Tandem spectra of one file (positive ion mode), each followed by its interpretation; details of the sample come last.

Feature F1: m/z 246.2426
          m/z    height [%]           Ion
      70.0645             7      C4H8N+
      88.0731             8
     106.0857            14   C4H12NO2+
     131.0094             5
     228.2324            28 C14H30NO+ loss of H2O
     246.2431           100   precursor
Identity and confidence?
Likely formula C14H31NO2 ([M+H]+, ion C14H32NO2+). Eluted at 5.1 min.
Chance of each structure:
  2-[decyl(2-hydroxyethyl)amino]ethanol, CCCCCCCCCCN(CCO)CCO as [M+H]+ 15%
  Myristic acid, CCCCCCCCCCCCCC(=O)O as [M+NH4]+ 3%
  something else 82%

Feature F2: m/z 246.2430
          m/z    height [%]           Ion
      70.0648             4
      88.0761            12
     102.0891             6
     106.0864             7
     202.2142             6
     228.2309            20 C14H30NO+ loss of H2O
     246.2433           100   precursor
Best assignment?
Ion formula C14H32NO2+; adduct and structure open. Eluted at 5.1 min.

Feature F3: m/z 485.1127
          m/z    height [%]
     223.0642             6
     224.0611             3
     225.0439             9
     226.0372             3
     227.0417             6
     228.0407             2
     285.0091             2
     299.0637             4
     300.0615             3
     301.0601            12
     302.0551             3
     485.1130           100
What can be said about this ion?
Ion formula C23H21F3N2NaO3S+; adduct and structure open. Another ion of the same compound would help confirm this. Eluted at 8.3 min.

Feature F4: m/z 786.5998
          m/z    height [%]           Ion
     184.0733           100  C5H15NO4P+
     185.0765             4
     190.9000             2
     284.8117             7
     783.0328             2
     783.1873            88
     783.5309             3
     784.1876            69
     786.5955             9   precursor
Identity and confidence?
phosphatidylcholine; PC 36:2; C44H84NO8P; [M+H]+. Eluted at 10.5 min.

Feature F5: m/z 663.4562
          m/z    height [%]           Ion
     383.1405             8  C22H24O4P+
     439.2059            27
     440.2087            10
     493.2839             5
     495.2664           100  C30H40O4P+
     496.2686            51
     497.2758             8
     551.3309            80
     552.3363            31
     607.3885            47 C38H56O4P+ loss of C4H8
     608.3502             5
     608.3929            15
     663.4517            24   precursor
Best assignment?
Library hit: Tris(2,4-di-tert-butylphenyl)phosphate; C42H63O4P; [M+H]+; CC(C)(C)c1ccc(OP(=O)(Oc2ccc(C(C)(C)C)cc2C(C)(C)C)Oc2ccc(C(C)(C)C)cc2C(C)(C)C)c(C(C)(C)C)c1. Belongs to Organic acids and derivatives > Organic phosphoric acids and derivatives. Eluted at 11.8 min.

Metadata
Mass spectrometer: maXis
Sample metadata: method: C18 RP-UHPLC, positive mode, maXis Impact; run type: blank
Study: GFOP - Food - Plate23 candy complex
